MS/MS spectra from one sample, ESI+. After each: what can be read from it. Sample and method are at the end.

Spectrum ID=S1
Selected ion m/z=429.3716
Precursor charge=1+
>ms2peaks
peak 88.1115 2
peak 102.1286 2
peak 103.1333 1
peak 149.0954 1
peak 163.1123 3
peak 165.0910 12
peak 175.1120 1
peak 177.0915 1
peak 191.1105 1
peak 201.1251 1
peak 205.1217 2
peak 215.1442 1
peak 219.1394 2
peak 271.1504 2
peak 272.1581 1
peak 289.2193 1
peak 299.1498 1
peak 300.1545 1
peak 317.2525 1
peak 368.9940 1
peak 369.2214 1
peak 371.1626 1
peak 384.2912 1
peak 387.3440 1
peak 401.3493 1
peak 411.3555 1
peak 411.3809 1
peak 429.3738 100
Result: Composition C29H49O2+; not identified further. (p = 0.95). Retention time: 724 s.
Peak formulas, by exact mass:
- 429.3738 C29H49O2+ precursor
- 219.1394 C14H19O2+
- 215.1442 C15H19O+
- 177.0915 C11H13O2+
- 175.1120 C12H15O+
- 165.0910 C10H13O2+
- 163.1123 C11H15O+

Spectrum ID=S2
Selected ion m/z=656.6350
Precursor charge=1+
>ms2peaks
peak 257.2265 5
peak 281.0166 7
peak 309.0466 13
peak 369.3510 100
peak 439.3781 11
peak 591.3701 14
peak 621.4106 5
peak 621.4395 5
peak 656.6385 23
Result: CE 17:0, C44H78O2, [M+NH4]+; cholesteryl ester by its class-specific fragments. Branching and the place of the chain on the backbone are not determined. Retention time: 670 s.
Peak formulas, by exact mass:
- 656.6385 C44H82NO2+ precursor
- 369.3510 C27H45+
- 257.2265 C19H29+

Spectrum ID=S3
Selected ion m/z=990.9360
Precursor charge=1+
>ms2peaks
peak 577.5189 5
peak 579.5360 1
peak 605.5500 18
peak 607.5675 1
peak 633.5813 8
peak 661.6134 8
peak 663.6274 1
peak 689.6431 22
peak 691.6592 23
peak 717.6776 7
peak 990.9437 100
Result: Tentative composition C63H124NO6+. Retention time: 705 s.
Peak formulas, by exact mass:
- 990.9437 C63H124NO6+ precursor
- 717.6776 C47H89O4+
- 691.6592 C45H87O4+
- 689.6431 C45H85O4+
- 663.6274 C43H83O4+
- 661.6134 C43H81O4+
- 633.5813 C41H77O4+
- 607.5675 C39H75O4+
- 605.5500 C39H73O4+
- 579.5360 C37H71O4+
- 577.5189 C37H69O4+

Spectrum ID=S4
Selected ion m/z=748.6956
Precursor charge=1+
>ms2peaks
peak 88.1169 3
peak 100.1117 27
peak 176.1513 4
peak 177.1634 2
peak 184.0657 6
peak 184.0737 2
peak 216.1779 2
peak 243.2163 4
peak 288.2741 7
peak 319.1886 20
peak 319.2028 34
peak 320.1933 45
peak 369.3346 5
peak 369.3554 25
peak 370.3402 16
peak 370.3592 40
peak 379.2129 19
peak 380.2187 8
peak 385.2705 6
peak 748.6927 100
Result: Formula only (level 4): ion C51H90NO2+; adduct uncertain. Retention time: 644 s.
Peak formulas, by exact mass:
- 748.6927 C51H90NO2+ precursor
- 370.3592 C27H46+•
- 177.1634 C13H21+
- 100.1117 C6H14N+

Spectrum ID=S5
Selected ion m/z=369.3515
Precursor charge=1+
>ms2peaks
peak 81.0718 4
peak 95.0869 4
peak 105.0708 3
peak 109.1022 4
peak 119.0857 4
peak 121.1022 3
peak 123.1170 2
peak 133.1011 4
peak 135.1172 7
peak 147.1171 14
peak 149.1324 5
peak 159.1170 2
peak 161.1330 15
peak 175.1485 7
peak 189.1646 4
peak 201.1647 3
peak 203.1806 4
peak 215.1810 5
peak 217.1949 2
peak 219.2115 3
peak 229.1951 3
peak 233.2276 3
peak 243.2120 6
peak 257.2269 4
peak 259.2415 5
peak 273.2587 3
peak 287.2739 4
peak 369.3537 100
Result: Composition C27H45+; not identified further. Class: Steroids and steroid derivatives. (p = 1.00). Retention time: 652 s.
Peak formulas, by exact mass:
- 369.3537 C27H45+ precursor
- 287.2739 C21H35+ (loss of C6H10)
- 273.2587 C20H33+ (loss of C7H12)
- 259.2415 C19H31+ (loss of C8H14)
- 257.2269 C19H29+ (loss of C8H16)
- 243.2120 C18H27+ (loss of C9H18)
- 233.2276 C17H29+ (loss of C10H16)
- 229.1951 C17H25+ (loss of C10H20)
- 219.2115 C16H27+ (loss of C11H18)
- 217.1949 C16H25+ (loss of C11H20)
- 215.1810 C16H23+ (loss of C11H22)
- 203.1806 C15H23+ (loss of C12H22)
- 201.1647 C15H21+ (loss of C12H24)
- 189.1646 C14H21+ (loss of C13H24)
- 175.1485 C13H19+ (loss of C14H26)
- 161.1330 C12H17+
- 159.1170 C12H15+
- 149.1324 C11H17+
- 147.1171 C11H15+
- 135.1172 C10H15+
- 133.1011 C10H13+
- 123.1170 C9H15+
- 121.1022 C9H13+
- 119.0857 C9H11+
- 109.1022 C8H13+
- 105.0708 C8H9+

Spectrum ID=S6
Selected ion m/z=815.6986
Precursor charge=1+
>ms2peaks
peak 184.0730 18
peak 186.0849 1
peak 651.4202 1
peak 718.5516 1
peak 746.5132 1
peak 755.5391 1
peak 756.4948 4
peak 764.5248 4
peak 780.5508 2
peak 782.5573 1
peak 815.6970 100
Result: Lipid: SM 42:1;O2 (C47H95N2O6P, [M+H]+). Retention time: 750 s.
Peak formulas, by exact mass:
- 815.6970 C47H96N2O6P+ precursor
- 184.0730 C5H15NO4P+

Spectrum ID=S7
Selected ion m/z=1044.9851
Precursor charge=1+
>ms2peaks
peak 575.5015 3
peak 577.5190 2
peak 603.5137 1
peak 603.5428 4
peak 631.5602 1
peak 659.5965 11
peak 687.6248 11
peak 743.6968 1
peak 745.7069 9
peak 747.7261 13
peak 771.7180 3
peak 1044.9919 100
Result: Composition C67H130NO6+; not identified further. (p = 1.00). Retention time: 735 s.
Peak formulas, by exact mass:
- 1044.9919 C67H130NO6+ precursor
- 747.7261 C49H95O4+
- 745.7069 C49H93O4+
- 659.5965 C43H79O4+
- 577.5190 C37H69O4+

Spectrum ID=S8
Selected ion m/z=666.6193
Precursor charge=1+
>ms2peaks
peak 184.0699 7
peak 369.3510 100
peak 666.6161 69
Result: Fragments are those of a cholesteryl ester. Mass fits CE 18:2, C45H76O2, as [M+NH4]+. Double-bond position and branching are not determined. Retention time: 940 s.
Peak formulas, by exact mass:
- 666.6161 C45H80NO2+ precursor
- 369.3510 C27H45+

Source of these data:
Study design: Study of how chronic exercise training and an acute exercise session affect metabolic risk factors and adipose tissue in overweight adults. Adipose tissue was sampled before and one hour after a 1 h exercise session. Pooled plasma, lipid standards and experiment pools serve as controls.
Sample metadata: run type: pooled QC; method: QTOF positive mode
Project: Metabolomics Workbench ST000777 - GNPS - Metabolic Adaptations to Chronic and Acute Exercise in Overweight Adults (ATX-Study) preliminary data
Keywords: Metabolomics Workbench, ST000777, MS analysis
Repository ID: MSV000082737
